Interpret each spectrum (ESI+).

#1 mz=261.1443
81.0337: 71
84.0446: 52 C4H6NO+
84.0810: 276 C5H10N+
85.0286: 169 C4H5O2+
86.0966: 999 C5H12N+
97.0285: 51
129.1024: 113 C6H13N2O+
130.0499: 61 C5H8NO3+
130.0864: 112 C6H12NO2+
147.1130: 77 C6H15N2O2+
148.0606: 175 C5H10NO4+
180.0659: 47
214.1439: 56
216.1233: 43
Annotation?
Level 3: C11H20N2O5 | [M+H]+ | Leu-Glu or isomer | CC(C)CC(N)C(=O)NC(CCC(=O)O)C(=O)O. Eluted at 24 s.

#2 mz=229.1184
70.0654: 175 C4H8N+
72.0810: 224 C4H10N+
83.0605: 69 C4H7N2+
84.0444: 82 C4H6NO+
84.0809: 112 C5H10N+
86.0965: 90 C5H12N+
100.0756: 89 C5H10NO+
142.0859: 85 C7H12NO2+ (C3H5NO2 lost)
142.1230: 232 C8H16NO+ (C2HNO3 lost)
163.0390: 79
182.1178: 100
183.1124: 128 C9H15N2O2+ (CH2O2 lost)
211.1079: 99 C10H15N2O3+ (H2O lost)
229.1184: 999 C10H17N2O4+ (precursor)
Best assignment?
Likely formula C10H16N2O4 ([M+H]+, ion C10H17N2O4+). Estimated probability 0.82. Eluted at 25 s.
Candidates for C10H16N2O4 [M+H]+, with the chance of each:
- Pyroglutamylvaline, CC(C)C(NC(=O)C1CCC(=O)N1)C(=O)O: 0.07
- NC(CCC(=O)O)C(=O)N1CCCC1C=O: 0.03
- other: 0.90

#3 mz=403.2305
60.0562: 55
70.0656: 205 C4H8N+
72.0811: 856 C4H10N+
84.0809: 106 C5H10N+
112.0868: 144 C5H10N3+
115.0869: 49 C5H11N2O+
116.0707: 65 C5H10NO2+
129.1023: 49 C6H13N2O+
142.0983: 126 C6H12N3O+
158.0924: 265 C6H12N3O2+
175.1190: 542 C6H15N4O2+
211.1079: 114 C10H15N2O3+
257.1604: 148 C11H21N4O3+
403.2303: 999 C16H31N6O6+ (precursor)
Identity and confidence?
Likely formula C16H30N6O6 ([M+H]+, ion C16H31N6O6+). Class: Polypeptides. Estimated probability 0.99. Eluted at 26 s.

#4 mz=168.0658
70.0655: 209 C4H8N+ (C4H2O3 lost)
84.9598: 438
96.0445: 746 C5H6NO+ (C3H4O2 lost)
98.0599: 284 C5H8NO+ (C3H2O2 lost)
110.0349: 124
122.0600: 345 C7H8NO+ (CH2O2 lost)
126.0550: 440 C6H8NO2+ (C2H2O lost)
130.9818: 342
138.0551: 999 C7H8NO2+ (CH2O lost)
140.0340: 494 C6H6NO3+ (C2H4 lost)
141.0408: 312
144.9978: 565
150.0548: 215 C8H8NO2+ (H2O lost)
168.0657: 879 C8H10NO3+ (precursor)
What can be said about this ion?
Ion formula C8H10NO3+; adduct and structure open. Estimated probability 1.00. Eluted at 27 s.

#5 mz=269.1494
55.0548: 52 C4H7+
69.0451: 168 C3H5N2+
70.0655: 43 C4H8N+
83.0492: 41 C5H7O+
84.0809: 21 C5H10N+
101.0597: 119 C5H9O2+
110.0713: 197
136.0615: 45 C4H10NO4+
137.0456: 59
152.0704: 18 C8H10NO2+
156.0766: 46
169.0972: 289 C8H13N2O2+
182.0806: 21 C9H12NO3+ (C4H9NO lost)
269.1491: 999 C13H21N2O4+ (precursor)
Which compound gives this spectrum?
Ion formula C13H21N2O4+; adduct and structure open. This ion alone may not settle the call. Estimated probability 0.93. Eluted at 28 s.

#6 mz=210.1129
55.0547: 308 C4H7+
59.0496: 36
83.0492: 98 C5H7O+
84.0807: 41 C5H10N+
101.0597: 523 C5H9O2+
109.0760: 48
110.0600: 999 C6H8NO+
121.0649: 49 C8H9O+ (C3H7NO2 lost)
152.0703: 34
154.0726: 48
182.0670: 252
182.0816: 83 C9H12NO3+ (C2H4 lost)
186.9673: 46
210.1120: 950 C11H16NO3+ (precursor)
Best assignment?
Ion formula C11H16NO3+; adduct and structure open. Estimated probability 0.99. Eluted at 28 s.
Candidates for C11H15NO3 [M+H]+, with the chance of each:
- 5-(4-methyl-2-oxo-1-pyridinyl)pentanoic acid, Cc1ccn(CCCCC(=O)O)c(=O)c1: 0.06
- 5-(3-methyl-2-oxo-1-pyridinyl)pentanoic acid, Cc1cccn(CCCCC(=O)O)c1=O: 0.04
- other: 0.90

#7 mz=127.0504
56.0500: 21 C3H6N+ (C2HNO2 lost)
70.0654: 9
81.0336: 21
82.0289: 22 C4H4NO+ (CH3NO lost)
82.0653: 38
84.0445: 219 C4H6NO+ (HNCO lost)
84.0810: 32
84.9599: 38
85.0479: 23
108.0112: 18
109.0287: 33
109.0396: 69 C5H5N2O+ (H2O lost)
110.0237: 296 C5H4NO2+ (NH3 lost)
127.0502: 999 C5H7N2O2+ (precursor)
Identity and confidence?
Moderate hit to Thymine, Cc1cnc(O)nc1O; C5H6N2O2 as [M+H]+. The formula is firmer than the structure. Class: Organoheterocyclic compounds / Diazines. Eluted at 28 s.

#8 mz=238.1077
55.0547: 90 C4H7+
58.0656: 435 C3H8N+
72.0811: 94 C4H10N+
84.0809: 75 C5H10N+
101.0598: 243 C5H9O2+
101.1075: 151
102.0911: 86 C5H12NO+
138.0551: 216 C7H8NO2+
150.0554: 64 C8H8NO2+ (C4H8O2 lost)
192.0865: 69
192.1017: 184 C11H14NO2+ (CH2O2 lost)
220.0970: 999 C12H14NO3+ (H2O lost)
221.0998: 59
238.1078: 824 C12H16NO4+ (precursor)
Identity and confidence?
Likely formula C12H15NO4 ([M+H]+, ion C12H16NO4+). Estimated probability 0.90. Eluted at 29 s.
Candidates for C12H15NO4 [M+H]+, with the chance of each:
- 4-(4-carboxybutylamino)benzoic acid, O=C(O)CCCCNc1ccc(C(=O)O)cc1: 0.15
- other: 0.85

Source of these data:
Species: Rattus
Instrument: Q Exactive
Preparation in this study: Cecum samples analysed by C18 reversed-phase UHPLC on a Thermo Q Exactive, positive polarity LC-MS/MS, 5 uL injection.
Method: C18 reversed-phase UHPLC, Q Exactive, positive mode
Material: cecum
Project: SEED - Rat Cecum
MassIVE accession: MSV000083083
